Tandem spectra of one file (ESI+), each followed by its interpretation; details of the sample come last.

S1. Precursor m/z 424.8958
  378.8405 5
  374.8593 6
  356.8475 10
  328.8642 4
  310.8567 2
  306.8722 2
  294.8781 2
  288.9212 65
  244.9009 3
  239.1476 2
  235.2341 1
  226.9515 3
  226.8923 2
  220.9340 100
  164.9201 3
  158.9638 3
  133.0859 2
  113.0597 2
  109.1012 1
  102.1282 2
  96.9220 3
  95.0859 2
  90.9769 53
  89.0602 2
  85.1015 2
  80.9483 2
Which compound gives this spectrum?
No annotation. Observed at 23.6 min. Collision energy 25.

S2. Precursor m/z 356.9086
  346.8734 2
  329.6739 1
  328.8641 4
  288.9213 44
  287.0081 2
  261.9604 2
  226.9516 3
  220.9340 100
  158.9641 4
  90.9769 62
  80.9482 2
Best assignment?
No annotation. Observed at 23.6 min. Collision energy 25.

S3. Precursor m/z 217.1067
  217.1058 100 [precursor]
  200.0990 2
  199.0951 9
  175.1478 3
  173.0804 54 [C8H13O4+ (loss of C2H4O)]
  161.1318 4
  161.0804 2
  155.0699 59 [C8H11O3+ (loss of C2H6O2)]
  147.1170 4
  143.0704 6 [C7H11O3+ (loss of C3H6O2)]
  139.0749 2
  135.1161 3
  133.1012 5
  129.0544 9 [C6H9O3+ (loss of C4H8O2)]
  121.1010 2
  119.0853 3 [C9H11+ (loss of CH6O5)]
  111.0441 26 [C6H7O2+]
  105.0697 3 [C8H9+]
  101.0597 3 [C5H9O2+]
  95.0856 2 [C7H11+]
  90.9769 8
  89.0601 5 [C4H9O2+]
  89.0232 2
  87.0443 2
  83.0857 3 [C6H11+]
  83.0492 3 [C5H7O+]
  81.0701 2
  80.9482 25
Which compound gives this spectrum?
Composition C10H17O5+; not identified further. Observed at 23.4 min. Collision energy 25.

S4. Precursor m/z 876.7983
  603.5331 48 [C39H71O4+]
  577.5188 100 [C37H69O4+]
  318.1725 6
  318.1207 8
  288.9216 9
  265.2512 9
  109.1009 8 [C8H13+]
  95.0860 9 [C7H11+]
  90.9771 12
  83.0861 7 [C6H11+]
Identity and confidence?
triacylglycerol; TG 52:2; C55H102O6; [M+NH4]+. Observed at 23.6 min. Collision energy 25.

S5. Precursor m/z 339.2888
  339.2882 100 [precursor]
  322.3199 5
  301.8519 5
  297.8788 4
  292.8799 4
  279.2302 5
  163.1481 4 [C12H19+]
  153.1273 3 [C10H17O+]
  149.1324 5 [C11H17+]
  144.0161 3
  137.1320 3 [C10H17+]
  135.1167 7 [C10H15+]
  123.1165 8 [C9H15+]
  121.1010 10 [C9H13+]
  111.1169 6 [C8H15+]
  111.0800 5 [C7H11O+]
  109.1010 11 [C8H13+]
  107.0853 4 [C8H11+]
  97.1012 11 [C7H13+]
  97.0648 3 [C6H9O+]
  95.0860 15 [C7H11+]
  90.9769 6
  85.1013 3 [C6H13+]
  83.0859 12 [C6H11+]
  82.9454 6
  81.0701 9 [C6H9+]
  80.9482 8
  79.0547 3 [C6H7+]
What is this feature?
Composition C21H39O3+; not identified further. Observed at 23.5 min. Collision energy 25.

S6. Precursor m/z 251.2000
  251.1999 100 [precursor]
  233.1895 24 [C16H25O+ (loss of H2O)]
  215.1789 21 [C16H23+ (loss of 2 H2O)]
  191.1791 5 [C14H23+ (loss of C2H4O2)]
  167.1429 4 [C11H19O+ (loss of C5H8O)]
  159.1166 5
  149.1321 5 [C11H17+]
  149.0958 5 [C10H13O+]
  147.1166 7 [C11H15+]
  145.1010 4
  141.1274 5 [C9H17O+]
  135.1165 7 [C10H15+]
  135.0802 10 [C9H11O+]
  133.1010 10 [C10H13+]
  131.0854 5 [C10H11+]
  127.1116 8 [C8H15O+]
  121.1012 12 [C9H13+]
  119.0854 7 [C9H11+]
  113.0962 7 [C7H13O+]
  109.1013 7 [C8H13+]
  107.0857 9 [C8H11+]
  99.0808 5 [C6H11O+]
  97.0650 5 [C6H9O+]
  95.0858 9 [C7H11+]
  93.0702 6 [C7H9+]
  81.0703 10 [C6H9+]
  80.9482 5
  79.0546 6 [C6H7+]
Which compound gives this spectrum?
Composition C16H27O2+; not identified further. Observed at 23.5 min. Collision energy 25.

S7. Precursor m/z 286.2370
  269.2105 83 [C16H29O3+ (loss of NH3)]
  251.1999 100 [C16H27O2+ (loss of H2O + NH3)]
  244.9022 4
  240.9097 12
  238.9154 3
  233.1903 14 [C16H25O+ (loss of 2 H2O + NH3)]
  226.8909 5
  226.1795 5 [C13H24NO2+ (loss of C3H8O)]
  223.2052 15 [C15H27O+ (loss of CH5NO2)]
  222.8997 4
  220.9055 9
  215.1789 10 [C16H23+ (loss of H9NO3)]
  205.1949 9 [C15H25+ (loss of CH7NO3)]
  155.1429 12 [C10H19O+]
  150.0134 3
  141.1270 17 [C9H17O+]
  135.1163 5 [C10H15+]
  127.1116 5 [C8H15O+]
  123.1167 4
  121.1011 6 [C9H13+]
  113.0961 4
  107.0857 3
  97.0649 5 [C6H9O+]
  95.0857 6 [C7H11+]
  90.9767 3
  85.1016 3
  81.0701 5 [C6H9+]
  80.9482 3
Identity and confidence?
C16H32NO3+; most likely C16H28O3 as [M+NH4]+. No structure assigned. Observed at 23.5 min. Collision energy 25.

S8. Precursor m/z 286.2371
  269.2449 4
  269.2105 77 [C16H29O3+ (loss of NH3)]
  269.1771 4
  251.2000 100 [C16H27O2+ (loss of H2O + NH3)]
  244.9005 3
  240.9097 13
  238.9160 4
  233.1895 14 [C16H25O+ (loss of 2 H2O + NH3)]
  226.8920 5
  226.1797 6 [C13H24NO2+ (loss of C3H8O)]
  223.2050 11 [C15H27O+ (loss of CH5NO2)]
  222.8989 4
  220.9053 9
  215.1790 8 [C16H23+ (loss of H9NO3)]
  205.1942 8 [C15H25+ (loss of CH7NO3)]
  202.8948 4
  155.1423 14 [C10H19O+]
  141.1270 19 [C9H17O+]
  135.1162 4
  133.1011 3
  127.1120 4 [C8H15O+]
  121.1013 6 [C9H13+]
  113.0962 3
  109.1016 3
  97.0650 3
  95.0856 4
  81.0702 7 [C6H9+]
  80.9482 6
Best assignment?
C16H32NO3+; most likely C16H28O3 as [M+NH4]+. No structure assigned. Observed at 23.6 min. Collision energy 25.

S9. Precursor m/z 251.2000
  251.2001 100 [precursor]
  233.1894 25 [C16H25O+ (loss of H2O)]
  215.1789 21 [C16H23+ (loss of 2 H2O)]
  191.1784 5
  159.1165 4
  149.1323 5 [C11H17+]
  149.0954 5 [C10H13O+]
  147.1163 4 [C11H15+]
  145.1007 5
  141.1270 6 [C9H17O+]
  135.1167 7 [C10H15+]
  135.0802 10 [C9H11O+]
  133.1011 8 [C10H13+]
  131.0852 6 [C10H11+]
  127.1116 6 [C8H15O+]
  123.1168 4 [C9H15+]
  121.1011 10 [C9H13+]
  119.0855 6 [C9H11+]
  113.0962 7 [C7H13O+]
  109.1012 7 [C8H13+]
  107.0857 8 [C8H11+]
  99.0806 5 [C6H11O+]
  97.0649 6 [C6H9O+]
  95.0858 10 [C7H11+]
  93.0702 6 [C7H9+]
  81.0703 9 [C6H9+]
  80.9483 4
  79.0546 5 [C6H7+]
What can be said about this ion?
Composition C16H27O2+; not identified further. Observed at 23.6 min. Collision energy 25.

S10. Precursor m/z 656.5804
  467.4073 36
  439.3786 100 [C27H51O4+]
  411.3445 30
  402.4663 9
  383.3139 20
  355.2842 11 [C21H39O4+]
  296.6790 10
  240.8601 11
  220.9317 11
  214.7906 24
  183.1740 23 [C12H23O+]
  90.9770 26
  80.9479 13
Identity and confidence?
Lipid: TG 36:0 (C39H74O6, [M+NH4]+). Observed at 23.5 min. Collision energy 25.

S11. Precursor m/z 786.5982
  684.6524 5
  434.8634 6
  395.6626 6
  344.1141 5
  288.9204 6
  184.0730 100 [C5H15NO4P+]
  91.9094 5
  90.9769 9
Best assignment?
PC 36:2, C44H84NO8P, [M+H]+; phosphatidylcholine by its class-specific fragments. Observed at 23.4 min. Collision energy 25.

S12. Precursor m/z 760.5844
  760.5875 5 [precursor]
  556.8017 2
  547.0074 2
  534.0178 3
  421.1009 2
  418.8751 3
  350.8933 4
  301.0571 4
  300.0641 3
  299.0633 5
  288.9203 3
  239.0956 2
  192.9280 2
  184.0729 100 [C5H15NO4P+]
  90.9769 4
Annotation?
Fragments are those of a phosphatidylcholine. Mass fits PC 34:1, C42H82NO8P, as [M+H]+. Only the total of carbons and double bonds is known. Observed at 23.6 min. Collision energy 25.

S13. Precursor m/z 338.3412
  338.3409 100 [precursor]
  321.3146 20 [C22H41O+ (loss of NH3)]
  303.3038 23 [C22H39+ (loss of H2O + NH3)]
  184.1690 4 [C11H22NO+]
  170.1535 4 [C10H20NO+]
  163.1481 7 [C12H19+]
  151.1482 5 [C11H19+]
  149.1322 7 [C11H17+]
  142.1225 4 [C8H16NO+]
  139.1115 4 [C9H15O+]
  135.1164 9 [C10H15+]
  132.9867 4
  125.1325 5 [C9H17+]
  125.0954 4 [C8H13O+]
  123.1160 6 [C9H15+]
  121.1007 7 [C9H13+]
  114.0913 7 [C6H12NO+]
  111.1164 7 [C8H15+]
  109.1009 8 [C8H13+]
  100.0755 5 [C5H10NO+]
  97.1015 15 [C7H13+]
  97.0647 4 [C6H9O+]
  95.0855 11 [C7H11+]
  90.9768 8
  83.0858 16 [C6H11+]
  82.9451 5
  81.0699 10 [C6H9+]
  80.9481 7
Identity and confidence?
C22H44NO+; most likely C22H43NO as [M+H]+. No structure assigned. Likely class: Fatty Acyls. Observed at 23.5 min. Collision energy 25.

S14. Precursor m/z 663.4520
  663.4522 11 [precursor]
  607.3893 45 [C38H56O4P+ (loss of C4H8)]
  551.3270 76 [C34H48O4P+]
  495.2644 100 [C30H40O4P+]
  439.2021 19 [C26H32O4P+]
  383.1388 2
  90.9768 2
What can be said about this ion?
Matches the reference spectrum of Tris(2,4-di-tert-butylphenyl)phosphate. Formula C42H63O4P, ion [M+H]+, structure CC(C)(C)c1ccc(OP(=O)(Oc2ccc(C(C)(C)C)cc2C(C)(C)C)Oc2ccc(C(C)(C)C)cc2C(C)(C)C)c(C(C)(C)C)c1. Belongs to Organic acids and derivatives > Organic phosphoric acids and derivatives. Observed at 23.6 min. Collision energy 25.

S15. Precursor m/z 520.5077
  520.5086 85 [precursor]
  502.4972 100 [C34H64NO+ (loss of H2O)]
  384.8527 4
  324.8945 2
  316.8668 3
  304.8944 3
  300.0609 2
  282.2784 11 [C18H36NO+]
  280.2627 36 [C18H34NO+]
  264.2681 65 [C18H34N+]
  256.2633 4
  252.2676 7
  177.1113 2
  135.1167 5 [C10H15+]
  133.0856 5
  121.1010 7 [C9H13+]
  111.1166 2
  109.1010 3
  107.0857 3
  97.1013 6 [C7H13+]
  95.0857 7 [C7H11+]
  93.0701 5 [C7H9+]
  90.9770 5
  89.0601 6
  83.0860 7 [C6H11+]
  81.0702 5 [C6H9+]
  80.9482 2
  79.0543 3
What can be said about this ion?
Lipid: Cer 18:1;O2/16:0 (C34H67NO3, [M+H-H2O]+). Observed at 23.6 min. Collision energy 25.

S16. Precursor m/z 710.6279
  577.5167 17
  574.7700 19
  521.4551 43 [C33H61O4+]
  506.7864 13
  493.4244 51 [C31H57O4+]
  424.8385 15
  411.3477 100 [C25H47O4+]
  288.9200 22
  217.8047 15
  168.9303 12
  150.1323 11
  140.9236 11
  90.9767 24
  80.9481 26
Best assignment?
Level 3: TG 40:1 | C43H80O6 | [M+NH4]+. Observed at 23.5 min. Collision energy 25.

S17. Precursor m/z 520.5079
  520.5083 85 [precursor]
  502.4969 100 [C34H64NO+ (loss of H2O)]
  384.8523 4
  304.8969 3
  300.0590 2
  299.0627 4
  282.2787 8 [C18H36NO+]
  280.2628 36 [C18H34NO+]
  264.2678 59 [C18H34N+]
  256.2626 5 [C16H34NO+]
  252.2679 4 [C17H34N+]
  247.2423 3
  177.1113 2
  135.1164 6 [C10H15+]
  133.0856 5
  121.1009 6 [C9H13+]
  111.1170 2
  109.1010 3
  107.0855 4
  97.1011 5 [C7H13+]
  95.0856 6 [C7H11+]
  93.0701 3
  90.9769 5
  89.0598 6
  83.0855 6 [C6H11+]
  81.0701 4 [C6H9+]
  80.9478 2
  79.0544 2
Which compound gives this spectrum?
Head-group and chain ions give ceramide: Cer 18:1;O2/16:0, C34H67NO3, [M+H-H2O]+. Observed at 23.5 min. Collision energy 25.

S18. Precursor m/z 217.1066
  217.1059 100 [precursor]
  213.9646 2
  199.1485 3
  199.0962 10 [C10H15O4+ (loss of H2O)]
  175.1470 2
  175.0963 2
  173.0805 53 [C8H13O4+ (loss of C2H4O)]
  161.1316 5
  155.0699 65 [C8H11O3+ (loss of C2H6O2)]
  153.9365 2
  147.1161 5
  143.0703 6 [C7H11O3+ (loss of C3H6O2)]
  139.0751 2
  135.1162 3
  133.1016 6
  129.0544 9 [C6H9O3+ (loss of C4H8O2)]
  127.0753 3 [C7H11O2+ (loss of C3H6O3)]
  121.1010 3 [C9H13+ (loss of CH4O5)]
  119.0852 3 [C9H11+ (loss of CH6O5)]
  111.0441 23 [C6H7O2+]
  109.1012 2
  101.0597 5 [C5H9O2+]
  95.0855 2
  90.9771 8
  89.0600 6 [C4H9O2+]
  85.0649 2
  83.0493 3 [C5H7O+]
  80.9483 23
Identity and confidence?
Composition C10H17O5+; not identified further. Observed at 23.5 min. Collision energy 25.

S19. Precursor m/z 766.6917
  577.5201 66 [C37H69O4+]
  549.4849 74
  521.4567 30 [C33H61O4+]
  495.4370 14
  493.4247 23 [C31H57O4+]
  480.8509 21
  467.4108 100 [C29H55O4+]
  350.8907 26
  288.9215 23
  220.9334 18
  95.0858 14 [C7H11+]
  90.9770 23
  85.1012 17 [C6H13+]
Identity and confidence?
Level 3: TG 44:1 | C47H88O6 | [M+NH4]+. Only the total of carbons and double bonds is known. Observed at 23.6 min. Collision energy 25.

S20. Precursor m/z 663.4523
  663.4514 13 [precursor]
  607.3895 47 [C38H56O4P+ (loss of C4H8)]
  551.3268 73
  495.2647 100 [C30H40O4P+]
  439.2024 21 [C26H32O4P+]
  383.1380 2
  216.1348 1
  90.9767 1
Best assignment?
Level 2: Tris(2,4-di-tert-butylphenyl)phosphate | C42H63O4P | [M+H]+ | CC(C)(C)c1ccc(OP(=O)(Oc2ccc(C(C)(C)C)cc2C(C)(C)C)Oc2ccc(C(C)(C)C)cc2C(C)(C)C)c(C(C)(C)C)c1. Compound class: Organic phosphoric acids and derivatives. Observed at 23.5 min. Collision energy 25.

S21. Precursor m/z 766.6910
  577.5166 47
  549.4858 36
  521.4553 29 [C33H61O4+]
  493.4220 42
  491.2737 13
  467.4103 100 [C29H55O4+]
  459.8632 13
  350.8923 23
  288.9217 29
  220.9323 12
  90.9770 29
  81.0704 10 [C6H9+]
Annotation?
Level 3: TG 44:1 | C47H88O6 | [M+NH4]+. Observed at 23.5 min. Collision energy 25.

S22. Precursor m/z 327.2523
  327.2528 100 [precursor]
  271.2247 22
  235.2050 14 [C16H27O+ (loss of C3H8O3)]
  225.2208 8 [C15H29O+]
  217.1935 17
  207.2092 11
  161.1317 8 [C12H17+]
  151.1476 9 [C11H19+]
  137.1320 8 [C10H17+]
  135.1160 12 [C10H15+]
  133.1007 8 [C10H13+]
  133.0855 15
  129.9873 18
  129.0542 9 [C6H9O3+]
  128.9529 12
  127.1115 11 [C8H15O+]
  123.1163 13 [C9H15+]
  121.1007 8 [C9H13+]
  113.0959 9 [C7H13O+]
  111.1170 11 [C8H15+]
  109.1012 26 [C8H13+]
  99.0803 9 [C6H11O+]
  97.1012 15 [C7H13+]
  95.0857 28 [C7H11+]
  90.9765 11
  89.0601 21
  83.0857 15 [C6H11+]
  81.0702 18 [C6H9+]
What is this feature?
Composition C19H35O4+; not identified further. Observed at 23.6 min. Collision energy 25.

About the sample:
Source: Homo sapiens
MS platform: ABI Sciex 6600 TripleTOF
Run details: strain: PLC/PRF/5 (PLC) hepatocellular carcinoma cell line; genotype: circLARP2 knockout; material: Cultured cells; chromatography: HILIC; ACQUITY UPLC BEH Amide (100 x 2.1mm,1.7um)
Title: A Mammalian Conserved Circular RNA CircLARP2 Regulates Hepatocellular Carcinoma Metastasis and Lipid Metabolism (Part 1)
